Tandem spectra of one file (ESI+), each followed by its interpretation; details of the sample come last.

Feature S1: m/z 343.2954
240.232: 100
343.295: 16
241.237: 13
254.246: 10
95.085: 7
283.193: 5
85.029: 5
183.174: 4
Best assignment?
Composition C19H39N2O3+; not identified further. Likely class: Carboxylic acids and derivatives. Elutes at 4.9 min.
Peak assignments: m/z 343.295 precursor; m/z 254.246 C16H32NO+ loss of C3H7NO2; m/z 240.232 C15H30NO+ loss of C4H9NO2; m/z 183.174 C12H23O+ loss of C7H16N2O2; m/z 95.085 C7H11+; m/z 85.029 C4H5O2+

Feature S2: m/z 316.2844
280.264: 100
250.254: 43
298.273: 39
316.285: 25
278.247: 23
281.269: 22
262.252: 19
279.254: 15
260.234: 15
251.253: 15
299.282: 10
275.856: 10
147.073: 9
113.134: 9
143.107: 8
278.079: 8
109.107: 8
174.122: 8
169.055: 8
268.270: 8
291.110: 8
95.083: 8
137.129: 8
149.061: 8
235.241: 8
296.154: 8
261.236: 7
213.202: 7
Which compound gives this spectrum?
Composition C18H38NO3+; not identified further. Elutes at 5.0 min.
Peak assignments: m/z 316.285 precursor; m/z 298.273 C18H36NO2+ loss of H2O; m/z 280.264 C18H34NO+ loss of 2 H2O; m/z 262.252 C18H32N+ loss of 3 H2O; m/z 250.254 C17H32N+ loss of CH6O3; m/z 235.241 C17H31+ loss of CH7NO3; m/z 143.107 C8H15O2+ loss of C10H23NO
Ranked candidates for C18H37NO3 [M+H]+: Prosopine, CC(O)CCCCCCCCCCC1CCC(O)C(CO)N1: 0.10; not listed: 0.90

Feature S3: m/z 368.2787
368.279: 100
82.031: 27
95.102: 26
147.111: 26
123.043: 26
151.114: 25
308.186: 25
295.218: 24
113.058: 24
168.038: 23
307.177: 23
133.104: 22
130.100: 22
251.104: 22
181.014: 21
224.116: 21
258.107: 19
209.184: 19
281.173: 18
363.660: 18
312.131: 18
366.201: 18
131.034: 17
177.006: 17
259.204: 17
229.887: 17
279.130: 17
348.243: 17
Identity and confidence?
No confident match or formula. Elutes at 5.2 min.

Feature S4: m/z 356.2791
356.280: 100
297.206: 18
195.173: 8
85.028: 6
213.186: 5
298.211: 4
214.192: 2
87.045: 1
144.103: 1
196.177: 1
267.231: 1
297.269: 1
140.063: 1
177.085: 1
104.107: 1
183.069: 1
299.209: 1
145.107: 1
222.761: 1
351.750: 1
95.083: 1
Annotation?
Composition C20H38NO4+; not identified further. Likely class: Fatty Acyls. Elutes at 5.2 min.
Peak assignments: m/z 356.280 precursor; m/z 297.206 C17H29O4+ loss of C3H9N; m/z 267.231 C17H31O2+ loss of C3H7NO2; m/z 213.186 C13H25O2+ loss of C7H13NO2; m/z 195.173 C13H23O+ loss of C7H15NO3; m/z 144.103 C7H14NO2+; m/z 104.107 C5H14NO+; m/z 87.045 C4H7O2+; m/z 85.028 C4H5O2+

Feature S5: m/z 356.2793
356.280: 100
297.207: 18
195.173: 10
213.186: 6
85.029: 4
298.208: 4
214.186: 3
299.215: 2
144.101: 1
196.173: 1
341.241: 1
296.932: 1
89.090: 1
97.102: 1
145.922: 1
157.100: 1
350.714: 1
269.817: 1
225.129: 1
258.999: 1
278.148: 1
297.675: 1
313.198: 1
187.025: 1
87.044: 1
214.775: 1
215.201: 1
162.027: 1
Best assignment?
Composition C20H38NO4+; not identified further. Likely class: Fatty Acyls. Elutes at 5.2 min.
Peak assignments: m/z 356.280 precursor; m/z 297.207 C17H29O4+ loss of C3H9N; m/z 215.201 C13H27O2+ loss of C7H11NO2; m/z 213.186 C13H25O2+ loss of C7H13NO2; m/z 195.173 C13H23O+ loss of C7H15NO3; m/z 157.100 C12H13+ loss of C8H25NO4; m/z 144.101 C7H14NO2+; m/z 97.102 C7H13+; m/z 87.044 C4H7O2+; m/z 85.029 C4H5O2+

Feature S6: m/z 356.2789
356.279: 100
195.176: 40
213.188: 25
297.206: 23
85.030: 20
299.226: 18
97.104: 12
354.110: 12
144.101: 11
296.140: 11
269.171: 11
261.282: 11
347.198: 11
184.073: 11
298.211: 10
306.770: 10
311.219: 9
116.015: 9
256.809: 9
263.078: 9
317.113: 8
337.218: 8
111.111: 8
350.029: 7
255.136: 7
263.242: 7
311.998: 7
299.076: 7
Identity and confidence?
CAR 13:1, C20H37NO4, [M+H]+; acylcarnitine by its class-specific fragments. Elutes at 5.3 min.
Peak assignments: m/z 356.279 precursor; m/z 311.219 C18H31O4+ loss of C2H7N; m/z 297.206 C17H29O4+ loss of C3H9N; m/z 144.101 C7H14NO2+; m/z 85.030 C4H5O2+

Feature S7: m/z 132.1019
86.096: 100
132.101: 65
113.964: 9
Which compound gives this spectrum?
Likely formula C6H13NO2 ([M+H]+, ion C6H14NO2+). Likely class: Carboxylic acids and derivatives. Elutes at 5.4 min.
Peak assignments: m/z 132.101 precursor; m/z 86.096 C5H12N+ loss of CH2O2
Ranked candidates for C6H13NO2 [M+H]+: Leucine, CC(C)CC(N)C(=O)O: 0.23; Isoleucine, CCC(C)C(N)C(=O)O: 0.10; not listed: 0.67

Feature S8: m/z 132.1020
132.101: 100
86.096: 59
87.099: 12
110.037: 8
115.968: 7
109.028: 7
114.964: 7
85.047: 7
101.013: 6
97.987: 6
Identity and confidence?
Likely formula C6H13NO2 ([M+H]+, ion C6H14NO2+). Likely class: Carboxylic acids and derivatives. Elutes at 5.4 min.
Peak assignments: m/z 132.101 precursor; m/z 86.096 C5H12N+ loss of CH2O2
Ranked candidates for C6H13NO2 [M+H]+: Leucine, CC(C)CC(N)C(=O)O: 0.26; Isoleucine, CCC(C)C(N)C(=O)O: 0.05; not listed: 0.69

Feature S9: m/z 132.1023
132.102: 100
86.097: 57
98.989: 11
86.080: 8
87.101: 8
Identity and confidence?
Likely formula C6H13NO2 ([M+H]+, ion C6H14NO2+). Likely class: Carboxylic acids and derivatives. Elutes at 5.5 min.
Peak assignments: m/z 132.102 precursor; m/z 86.097 C5H12N+ loss of CH2O2
Ranked candidates for C6H13NO2 [M+H]+: Leucine, CC(C)CC(N)C(=O)O: 0.26; Isoleucine, CCC(C)C(N)C(=O)O: 0.04; not listed: 0.70

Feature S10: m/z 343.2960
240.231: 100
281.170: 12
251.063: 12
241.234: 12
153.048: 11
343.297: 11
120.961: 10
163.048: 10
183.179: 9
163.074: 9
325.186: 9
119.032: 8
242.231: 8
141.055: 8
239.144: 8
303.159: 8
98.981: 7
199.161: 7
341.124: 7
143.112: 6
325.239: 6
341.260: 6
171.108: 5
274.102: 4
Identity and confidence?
Composition C19H39N2O3+; not identified further. Likely class: Carboxylic acids and derivatives. Elutes at 5.5 min.
Peak assignments: m/z 343.297 precursor; m/z 240.231 C15H30NO+ loss of C4H9NO2; m/z 141.055 C7H9O3+

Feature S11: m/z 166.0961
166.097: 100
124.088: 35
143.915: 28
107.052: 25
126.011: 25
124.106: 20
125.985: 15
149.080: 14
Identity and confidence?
Unassigned. Elutes at 5.7 min.

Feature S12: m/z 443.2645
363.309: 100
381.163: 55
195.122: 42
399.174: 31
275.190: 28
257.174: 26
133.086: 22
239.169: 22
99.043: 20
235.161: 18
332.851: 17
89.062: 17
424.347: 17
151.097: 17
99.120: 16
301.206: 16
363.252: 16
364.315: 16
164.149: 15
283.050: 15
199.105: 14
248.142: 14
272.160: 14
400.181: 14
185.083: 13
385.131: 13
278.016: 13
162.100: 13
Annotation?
Unassigned. Elutes at 5.8 min.

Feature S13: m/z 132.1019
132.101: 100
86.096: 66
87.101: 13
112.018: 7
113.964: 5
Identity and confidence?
Likely formula C6H13NO2 ([M+H]+, ion C6H14NO2+). Likely class: Carboxylic acids and derivatives. Elutes at 6.0 min.
Peak assignments: m/z 132.101 precursor; m/z 86.096 C5H12N+ loss of CH2O2
Ranked candidates for C6H13NO2 [M+H]+: Leucine, CC(C)CC(N)C(=O)O: 0.31; Isoleucine, CCC(C)C(N)C(=O)O: 0.07; not listed: 0.62

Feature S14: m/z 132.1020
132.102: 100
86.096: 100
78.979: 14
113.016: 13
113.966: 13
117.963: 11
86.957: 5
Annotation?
Likely formula C6H13NO2 ([M+H]+, ion C6H14NO2+). Likely class: Carboxylic acids and derivatives. Elutes at 6.0 min.
Peak assignments: m/z 132.102 precursor; m/z 86.096 C5H12N+ loss of CH2O2
Ranked candidates for C6H13NO2 [M+H]+: Isoleucine, CCC(C)C(N)C(=O)O: 0.14; Leucine, CC(C)CC(N)C(=O)O: 0.06; not listed: 0.80

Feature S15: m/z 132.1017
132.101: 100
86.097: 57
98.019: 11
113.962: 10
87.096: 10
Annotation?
Likely formula C6H13NO2 ([M+H]+, ion C6H14NO2+). Likely class: Carboxylic acids and derivatives. Elutes at 6.0 min.
Peak assignments: m/z 132.101 precursor; m/z 86.097 C5H12N+ loss of CH2O2
Ranked candidates for C6H13NO2 [M+H]+: Leucine, CC(C)CC(N)C(=O)O: 0.31; Isoleucine, CCC(C)C(N)C(=O)O: 0.07; not listed: 0.62

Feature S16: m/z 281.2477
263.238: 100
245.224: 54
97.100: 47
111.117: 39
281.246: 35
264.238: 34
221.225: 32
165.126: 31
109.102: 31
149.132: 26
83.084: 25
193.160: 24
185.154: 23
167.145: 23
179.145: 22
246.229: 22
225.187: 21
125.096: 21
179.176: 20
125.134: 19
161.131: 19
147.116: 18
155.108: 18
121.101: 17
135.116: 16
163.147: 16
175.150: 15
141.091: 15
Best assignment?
Composition C18H33O2+; not identified further. Likely class: Fatty Acyls. Elutes at 6.2 min.
Peak assignments: m/z 281.246 precursor; m/z 263.238 C18H31O+ loss of H2O; m/z 245.224 C18H29+ loss of 2 H2O; m/z 225.187 C14H25O2+ loss of C4H8; m/z 221.225 C16H29+ loss of C2H4O2; m/z 193.160 C13H21O+ loss of C5H12O; m/z 185.154 C11H21O2+ loss of C7H12; m/z 165.126 C11H17O+ loss of C7H16O; m/z 163.147 C12H19+ loss of C6H14O2; m/z 155.108 C9H15O2+ loss of C9H18; m/z 149.132 C11H17+ loss of C7H16O2; m/z 147.116 C11H15+ loss of C7H18O2; m/z 141.091 C8H13O2+ loss of C10H20; m/z 135.116 C10H15+ loss of C8H18O2; m/z 125.134 C9H17+ loss of C9H16O2; m/z 125.096 C8H13O+ loss of C10H20O; m/z 121.101 C9H13+ loss of C9H20O2; m/z 111.117 C8H15+ loss of C10H18O2; m/z 109.102 C8H13+ loss of C10H20O2; m/z 97.100 C7H13+ loss of C11H20O2

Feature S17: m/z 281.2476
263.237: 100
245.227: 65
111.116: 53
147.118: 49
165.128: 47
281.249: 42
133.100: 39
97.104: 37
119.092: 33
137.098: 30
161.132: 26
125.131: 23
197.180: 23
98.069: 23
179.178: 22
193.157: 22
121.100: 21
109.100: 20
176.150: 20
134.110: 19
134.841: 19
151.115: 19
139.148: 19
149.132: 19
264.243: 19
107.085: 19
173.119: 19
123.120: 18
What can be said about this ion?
Composition C18H33O2+; not identified further. Elutes at 6.3 min.
Peak assignments: m/z 281.249 precursor; m/z 263.237 C18H31O+ loss of H2O; m/z 245.227 C18H29+ loss of 2 H2O; m/z 193.157 C13H21O+ loss of C5H12O; m/z 179.178 C13H23+ loss of C5H10O2; m/z 165.128 C11H17O+ loss of C7H16O; m/z 149.132 C11H17+ loss of C7H16O2; m/z 147.118 C11H15+ loss of C7H18O2; m/z 139.148 C10H19+ loss of C8H14O2; m/z 133.100 C10H13+ loss of C8H20O2; m/z 125.131 C9H17+ loss of C9H16O2; m/z 121.100 C9H13+ loss of C9H20O2; m/z 111.116 C8H15+ loss of C10H18O2; m/z 109.100 C8H13+ loss of C10H20O2; m/z 107.085 C8H11+ loss of C10H22O2

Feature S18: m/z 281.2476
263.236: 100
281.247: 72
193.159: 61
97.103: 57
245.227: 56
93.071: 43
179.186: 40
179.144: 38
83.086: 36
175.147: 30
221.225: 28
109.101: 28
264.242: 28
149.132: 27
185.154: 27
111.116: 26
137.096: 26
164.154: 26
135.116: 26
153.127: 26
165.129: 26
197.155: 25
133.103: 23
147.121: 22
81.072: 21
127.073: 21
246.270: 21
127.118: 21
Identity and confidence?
Composition C18H33O2+; not identified further. Elutes at 6.3 min.
Peak assignments: m/z 281.247 precursor; m/z 263.236 C18H31O+ loss of H2O; m/z 245.227 C18H29+ loss of 2 H2O; m/z 221.225 C16H29+ loss of C2H4O2; m/z 197.155 C12H21O2+ loss of C6H12; m/z 193.159 C13H21O+ loss of C5H12O; m/z 185.154 C11H21O2+ loss of C7H12; m/z 179.144 C12H19O+ loss of C6H14O; m/z 165.129 C11H17O+ loss of C7H16O; m/z 153.127 C10H17O+ loss of C8H16O; m/z 149.132 C11H17+ loss of C7H16O2; m/z 137.096 C9H13O+ loss of C9H20O; m/z 135.116 C10H15+ loss of C8H18O2; m/z 111.116 C8H15+ loss of C10H18O2; m/z 109.101 C8H13+ loss of C10H20O2; m/z 97.103 C7H13+ loss of C11H20O2; m/z 93.071 C7H9+ loss of C11H24O2; m/z 83.086 C6H11+ loss of C12H22O2

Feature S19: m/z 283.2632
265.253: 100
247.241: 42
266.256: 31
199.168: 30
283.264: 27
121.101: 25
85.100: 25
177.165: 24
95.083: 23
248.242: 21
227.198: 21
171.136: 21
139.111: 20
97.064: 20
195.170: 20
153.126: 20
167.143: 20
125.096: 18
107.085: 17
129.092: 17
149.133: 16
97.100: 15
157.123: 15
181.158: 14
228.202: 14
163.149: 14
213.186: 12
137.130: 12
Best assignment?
Composition C18H35O2+; not identified further. Elutes at 6.6 min.
Peak assignments: m/z 283.264 precursor; m/z 265.253 C18H33O+ loss of H2O; m/z 247.241 C18H31+ loss of 2 H2O; m/z 213.186 C13H25O2+ loss of C5H10; m/z 199.168 C12H23O2+ loss of C6H12; m/z 181.158 C12H21O+ loss of C6H14O; m/z 167.143 C11H19O+ loss of C7H16O; m/z 157.123 C9H17O2+ loss of C9H18; m/z 153.126 C10H17O+ loss of C8H18O; m/z 149.133 C11H17+ loss of C7H18O2; m/z 139.111 C9H15O+ loss of C9H20O; m/z 129.092 C7H13O2+ loss of C11H22; m/z 125.096 C8H13O+ loss of C10H22O; m/z 121.101 C9H13+ loss of C9H22O2; m/z 107.085 C8H11+ loss of C10H24O2; m/z 97.100 C7H13+ loss of C11H22O2; m/z 97.064 C6H9O+ loss of C12H26O; m/z 85.100 C6H13+ loss of C12H22O2

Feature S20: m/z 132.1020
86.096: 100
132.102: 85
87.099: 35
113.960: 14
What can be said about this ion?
Likely formula C6H13NO2 ([M+H]+, ion C6H14NO2+). Likely class: Carboxylic acids and derivatives. Elutes at 7.1 min.
Peak assignments: m/z 132.102 precursor; m/z 86.096 C5H12N+ loss of CH2O2
Ranked candidates for C6H13NO2 [M+H]+: Leucine, CC(C)CC(N)C(=O)O: 0.31; Isoleucine, CCC(C)C(N)C(=O)O: 0.07; not listed: 0.62

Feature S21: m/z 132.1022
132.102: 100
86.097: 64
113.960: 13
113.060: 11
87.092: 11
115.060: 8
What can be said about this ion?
Likely formula C6H13NO2 ([M+H]+, ion C6H14NO2+). Likely class: Carboxylic acids and derivatives. Elutes at 7.1 min.
Peak assignments: m/z 132.102 precursor; m/z 86.097 C5H12N+ loss of CH2O2
Ranked candidates for C6H13NO2 [M+H]+: Isoleucine, CCC(C)C(N)C(=O)O: 0.26; Leucine, CC(C)CC(N)C(=O)O: 0.04; not listed: 0.70

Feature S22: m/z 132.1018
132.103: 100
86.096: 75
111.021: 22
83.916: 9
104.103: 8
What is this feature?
Likely formula C6H13NO2 ([M+H]+, ion C6H14NO2+). Likely class: Carboxylic acids and derivatives. Elutes at 7.2 min.
Peak assignments: m/z 132.103 precursor; m/z 86.096 C5H12N+ loss of CH2O2
Ranked candidates for C6H13NO2 [M+H]+: Isoleucine, CCC(C)C(N)C(=O)O: 0.26; Leucine, CC(C)CC(N)C(=O)O: 0.04; not listed: 0.70

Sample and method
Organism or sample type: Homo sapiens
MS platform: maXis
Study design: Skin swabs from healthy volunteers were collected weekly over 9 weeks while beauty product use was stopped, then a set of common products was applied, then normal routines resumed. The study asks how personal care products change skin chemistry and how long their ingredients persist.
Run details: material: skin swab, Armpit; time: week 4; method: C18 positive ESI, maXis Q-TOF; treatment: common beauty products applied; clinical group: healthy
Dataset: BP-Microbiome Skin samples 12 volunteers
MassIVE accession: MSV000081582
